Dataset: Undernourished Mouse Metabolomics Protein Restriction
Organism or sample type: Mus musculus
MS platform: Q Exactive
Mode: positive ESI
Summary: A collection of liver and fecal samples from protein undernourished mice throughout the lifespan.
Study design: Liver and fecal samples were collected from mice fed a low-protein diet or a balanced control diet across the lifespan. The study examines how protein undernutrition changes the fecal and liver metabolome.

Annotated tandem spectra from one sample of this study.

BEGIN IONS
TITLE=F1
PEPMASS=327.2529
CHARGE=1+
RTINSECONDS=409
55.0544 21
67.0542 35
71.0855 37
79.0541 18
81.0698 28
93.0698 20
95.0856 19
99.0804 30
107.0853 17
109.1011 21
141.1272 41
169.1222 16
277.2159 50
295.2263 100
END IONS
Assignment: C19H35O4+; most likely C19H34O4 as [M+H]+. No structure assigned. Likely class: Fatty Acyls.
Structure candidates for C19H34O4 [M+H]+, most likely first: CCCCCC(=O)CCCC(=O)CCCCCCCC(=O)OC (in silico) 12% | something else 88%
Assigned peaks: 55.0544: C4H7+ | 67.0542: C5H7+ | 71.0855: C5H11+ | 79.0541: C6H7+ | 81.0698: C6H9+ | 93.0698: C7H9+ | 95.0856: C7H11+ | 99.0804: C6H11O+ | 107.0853: C8H11+ | 109.1011: C8H13+ | 141.1272: C9H17O+ | 169.1222: C10H17O2+ | 277.2159: C18H29O2+ loss of CH6O2 | 295.2263: C18H31O3+ loss of CH4O

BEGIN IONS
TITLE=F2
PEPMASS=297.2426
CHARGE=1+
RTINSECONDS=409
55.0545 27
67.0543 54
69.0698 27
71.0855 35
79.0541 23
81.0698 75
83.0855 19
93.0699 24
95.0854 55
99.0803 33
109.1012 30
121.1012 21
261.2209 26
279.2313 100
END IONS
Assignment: Ion formula C18H33O3+; adduct and structure open.
Assigned peaks: 55.0545: C4H7+ | 67.0543: C5H7+ | 69.0698: C5H9+ | 71.0855: C5H11+ | 79.0541: C6H7+ | 81.0698: C6H9+ | 83.0855: C6H11+ | 93.0699: C7H9+ | 95.0854: C7H11+ | 99.0803: C6H11O+ | 109.1012: C8H13+ | 121.1012: C9H13+ | 261.2209: C18H29O+ loss of 2 H2O | 279.2313: C18H31O2+ loss of H2O

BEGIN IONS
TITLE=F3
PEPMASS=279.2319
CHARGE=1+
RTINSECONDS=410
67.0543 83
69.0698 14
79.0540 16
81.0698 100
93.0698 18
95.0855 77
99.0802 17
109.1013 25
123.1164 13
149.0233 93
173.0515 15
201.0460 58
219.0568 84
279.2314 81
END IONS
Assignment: Ion formula C18H31O2+; adduct and structure open.
Assigned peaks: 67.0543: C5H7+ | 69.0698: C5H9+ | 79.0540: C6H7+ | 81.0698: C6H9+ | 93.0698: C7H9+ | 95.0855: C7H11+ | 99.0802: C6H11O+ | 109.1013: C8H13+ | 123.1164: C9H15+ | 279.2314: precursor

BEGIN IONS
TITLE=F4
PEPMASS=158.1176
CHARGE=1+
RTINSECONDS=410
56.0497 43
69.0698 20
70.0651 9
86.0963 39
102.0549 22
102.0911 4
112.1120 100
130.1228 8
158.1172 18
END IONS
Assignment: C8H16NO2+; most likely C8H15NO2 as [M+H]+. No structure assigned. Likely class: Carboxylic acids and derivatives.
Structure candidates for C8H15NO2 [M+H]+, most likely first: 2-(ethenylamino)-4-methylpentanoic acid, C=CNC(CC(C)C)C(=O)O 13% | 2-methyl-4-(2-methylpropyl)-1,3-oxazolidin-5-one, CC(C)CC1NC(C)OC1=O 4% | something else 83%
Assigned peaks: 56.0497: C3H6N+ | 69.0698: C5H9+ loss of C3H7NO2 | 70.0651: C4H8N+ loss of C4H8O2 | 86.0963: C5H12N+ loss of C3H4O2 | 102.0549: C4H8NO2+ loss of C4H8 | 112.1120: C7H14N+ loss of CH2O2 | 130.1228: C7H16NO+ loss of CO | 158.1172: precursor

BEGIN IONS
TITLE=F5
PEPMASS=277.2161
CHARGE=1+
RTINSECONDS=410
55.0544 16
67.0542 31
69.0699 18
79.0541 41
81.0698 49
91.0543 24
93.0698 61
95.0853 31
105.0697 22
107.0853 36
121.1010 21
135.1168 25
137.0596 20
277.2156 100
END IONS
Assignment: Ion formula C18H29O2+; adduct and structure open.
Assigned peaks: 55.0544: C4H7+ | 67.0542: C5H7+ | 69.0699: C5H9+ | 79.0541: C6H7+ | 81.0698: C6H9+ | 91.0543: C7H7+ | 93.0698: C7H9+ | 95.0853: C7H11+ | 105.0697: C8H9+ | 107.0853: C8H11+ | 121.1010: C9H13+ | 135.1168: C10H15+ | 137.0596: C8H9O2+ | 277.2156: precursor

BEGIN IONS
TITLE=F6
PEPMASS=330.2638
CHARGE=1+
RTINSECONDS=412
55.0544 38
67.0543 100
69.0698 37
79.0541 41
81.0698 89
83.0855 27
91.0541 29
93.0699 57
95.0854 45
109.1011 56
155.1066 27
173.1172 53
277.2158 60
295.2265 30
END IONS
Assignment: C18H36NO4+; most likely C18H32O4 as [M+NH4]+. No structure assigned.
Assigned peaks: 55.0544: C4H7+ | 67.0543: C5H7+ | 69.0698: C5H9+ | 79.0541: C6H7+ | 81.0698: C6H9+ | 83.0855: C6H11+ | 91.0541: C7H7+ | 93.0699: C7H9+ | 95.0854: C7H11+ | 109.1011: C8H13+ | 155.1066: C9H15O2+ | 173.1172: C9H17O3+ | 277.2158: C18H29O2+ loss of 2 H2O + NH3 | 295.2265: C18H31O3+ loss of H2O + NH3

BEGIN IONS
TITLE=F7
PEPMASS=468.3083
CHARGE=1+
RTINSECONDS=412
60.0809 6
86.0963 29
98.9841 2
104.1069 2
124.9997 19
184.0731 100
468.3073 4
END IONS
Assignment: [M+H]+ of LPC 14:0, C22H46NO7P (rule-based lipid annotation).
Assigned peaks: 60.0809: C3H10N+ | 86.0963: C5H12N+ | 124.9997: C2H6O4P+ | 184.0731: C5H15NO4P+ | 468.3073: precursor

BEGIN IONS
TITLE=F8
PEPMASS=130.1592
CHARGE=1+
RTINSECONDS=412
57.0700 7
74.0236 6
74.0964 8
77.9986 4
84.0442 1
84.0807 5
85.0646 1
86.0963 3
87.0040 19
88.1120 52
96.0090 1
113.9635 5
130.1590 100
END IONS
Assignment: Ion formula C8H20N+; adduct and structure open. Likely class: Organonitrogen compounds.
Assigned peaks: 57.0700: C4H9+ loss of C4H11N | 74.0964: C4H12N+ loss of C4H8 | 86.0963: C5H12N+ loss of C3H8 | 88.1120: C5H14N+ loss of C3H6 | 130.1590: precursor

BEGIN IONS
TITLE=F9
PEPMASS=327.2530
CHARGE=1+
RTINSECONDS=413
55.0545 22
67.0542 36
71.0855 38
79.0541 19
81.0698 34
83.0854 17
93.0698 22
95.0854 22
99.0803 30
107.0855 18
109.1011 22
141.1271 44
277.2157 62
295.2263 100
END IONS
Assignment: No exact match. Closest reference: FA 18:1;O methyl ester ([M+H-H2O]+ 295.2632), shifted by +31.9898 (+O2). That gives C19H35O4+. The link is tentative.
Assigned peaks: 55.0545: C4H7+ | 67.0542: C5H7+ | 71.0855: C5H11+ | 79.0541: C6H7+ | 81.0698: C6H9+ | 83.0854: C6H11+ | 93.0698: C7H9+ | 95.0854: C7H11+ | 107.0855: C8H11+ | 109.1011: C8H13+ | 277.2157: C18H29O2+ loss of CH6O2 | 295.2263: C18H31O3+ loss of CH4O

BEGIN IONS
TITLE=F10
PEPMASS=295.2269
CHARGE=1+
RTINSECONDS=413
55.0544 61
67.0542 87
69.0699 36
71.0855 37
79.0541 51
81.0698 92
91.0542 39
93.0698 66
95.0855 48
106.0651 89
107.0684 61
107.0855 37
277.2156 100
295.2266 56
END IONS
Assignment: Ion formula C18H31O3+; adduct and structure open.
Assigned peaks: 55.0544: C4H7+ | 67.0542: C5H7+ | 69.0699: C5H9+ | 71.0855: C5H11+ | 79.0541: C6H7+ | 81.0698: C6H9+ | 91.0542: C7H7+ | 93.0698: C7H9+ | 95.0855: C7H11+ | 107.0855: C8H11+ | 277.2156: C18H29O2+ loss of H2O | 295.2266: precursor

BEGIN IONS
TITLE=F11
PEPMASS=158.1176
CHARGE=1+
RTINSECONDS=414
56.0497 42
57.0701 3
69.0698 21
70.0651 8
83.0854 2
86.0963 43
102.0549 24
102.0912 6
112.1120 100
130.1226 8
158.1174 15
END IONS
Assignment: C8H16NO2+; most likely C8H15NO2 as [M+H]+. No structure assigned. Likely class: Carboxylic acids and derivatives.
Structure candidates for C8H15NO2 [M+H]+, most likely first: 2-(ethenylamino)-4-methylpentanoic acid, C=CNC(CC(C)C)C(=O)O 13% | 2-methyl-4-(2-methylpropyl)-1,3-oxazolidin-5-one, CC(C)CC1NC(C)OC1=O 4% | something else 83%
Assigned peaks: 56.0497: C3H6N+ | 69.0698: C5H9+ loss of C3H7NO2 | 70.0651: C4H8N+ loss of C4H8O2 | 86.0963: C5H12N+ loss of C3H4O2 | 102.0549: C4H8NO2+ loss of C4H8 | 102.0912: C5H12NO+ loss of C3H4O | 112.1120: C7H14N+ loss of CH2O2 | 130.1226: C7H16NO+ loss of CO | 158.1174: precursor

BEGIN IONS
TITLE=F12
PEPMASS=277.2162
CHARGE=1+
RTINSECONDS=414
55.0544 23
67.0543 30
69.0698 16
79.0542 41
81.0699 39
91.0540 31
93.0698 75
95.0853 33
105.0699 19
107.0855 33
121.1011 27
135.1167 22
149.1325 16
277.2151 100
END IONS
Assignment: Ion formula C18H29O2+; adduct and structure open.
Assigned peaks: 55.0544: C4H7+ | 67.0543: C5H7+ | 69.0698: C5H9+ | 79.0542: C6H7+ | 81.0699: C6H9+ | 91.0540: C7H7+ | 93.0698: C7H9+ | 95.0853: C7H11+ | 105.0699: C8H9+ | 107.0855: C8H11+ | 121.1011: C9H13+ | 135.1167: C10H15+ | 149.1325: C11H17+ | 277.2151: precursor
